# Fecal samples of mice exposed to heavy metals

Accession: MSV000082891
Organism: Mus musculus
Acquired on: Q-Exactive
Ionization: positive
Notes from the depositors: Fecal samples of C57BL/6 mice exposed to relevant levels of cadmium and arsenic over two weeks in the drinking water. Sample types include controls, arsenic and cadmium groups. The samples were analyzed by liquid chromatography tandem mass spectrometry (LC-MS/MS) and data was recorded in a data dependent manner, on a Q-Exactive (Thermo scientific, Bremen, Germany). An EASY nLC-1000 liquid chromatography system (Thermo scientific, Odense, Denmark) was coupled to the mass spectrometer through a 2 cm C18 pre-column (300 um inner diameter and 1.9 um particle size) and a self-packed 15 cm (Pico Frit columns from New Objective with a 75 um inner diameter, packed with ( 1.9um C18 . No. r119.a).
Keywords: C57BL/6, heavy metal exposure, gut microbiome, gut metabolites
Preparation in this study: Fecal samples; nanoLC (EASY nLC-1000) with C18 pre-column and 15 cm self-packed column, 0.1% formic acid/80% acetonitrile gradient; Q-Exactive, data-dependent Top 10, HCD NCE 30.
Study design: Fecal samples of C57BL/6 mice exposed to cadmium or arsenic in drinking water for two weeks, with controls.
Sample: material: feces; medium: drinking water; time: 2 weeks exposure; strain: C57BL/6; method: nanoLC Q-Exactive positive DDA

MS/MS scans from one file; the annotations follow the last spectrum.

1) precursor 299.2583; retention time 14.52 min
67.0551=370 <C5H7+>
69.0707=903 <C5H9+>
81.0706=904 <C6H9+>
83.0863=866 <C6H11+>
93.0705=392 <C7H9+>
95.0862=1000 <C7H11+>
97.1018=869 <C7H13+>
107.0861=394 <C8H11+>
109.1017=782 <C8H13+>
121.1017=562 <C9H13+>
123.1172=436 <C9H15+>
135.1173=420 <C10H15+>
147.1174=402 <C11H15+>
149.1328=378 <C11H17+>
2) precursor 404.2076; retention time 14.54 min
69.0344=117 <C4H5O+>
83.0499=33
85.0291=32
93.0706=58 <C7H9+>
105.0704=1000 <C8H9+>
111.0447=47 <C6H7O2+>
121.0652=466 <C8H9O+>
129.0550=75 <C6H9O3+>
147.0656=61 <C6H11O4+>
3) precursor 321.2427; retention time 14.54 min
57.0709=127 <C4H9+>
69.0708=144 <C5H9+>
81.0706=247 <C6H9+>
95.0861=242 <C7H11+>
107.0861=159 <C8H11+>
109.1016=217 <C8H13+>
119.0861=127 <C9H11+>
121.1016=153 <C9H13+>
123.1173=144 <C9H15+>
125.0603=132 <C7H9O2+>
137.0962=125 <C9H13O+>
161.1328=126 <C12H17+>
171.1384=1000 <C10H19O2+>
303.2324=149 <C20H31O2+>

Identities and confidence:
1 (299.2583): Composition C18H35O3+; not identified further.
2 (404.2076): C22H30NO6+; most likely C22H26O6 as [M+NH4]+. No structure assigned.
Structure candidates for C22H26O6 [M+NH4]+, most likely first: 0.47 Cc1ccc(C2OC3COC(c4ccc(C)cc4)OC3C(C(O)CO)O2)cc1; 0.09 Cc1ccc(C2OCC(C(O)C(O)C3COC(c4ccc(C)cc4)O3)O2)cc1; 0.04 Cc1ccccc1C1OC2COC(c3ccccc3C)OC2C(C(O)CO)O1; 0.03 Cc1ccc(C2OCC(C3OC(c4ccc(C)cc4)OC3C(O)CO)O2)cc1; 0.37 none of these
3 (321.2427): Composition C20H33O3+; not identified further.
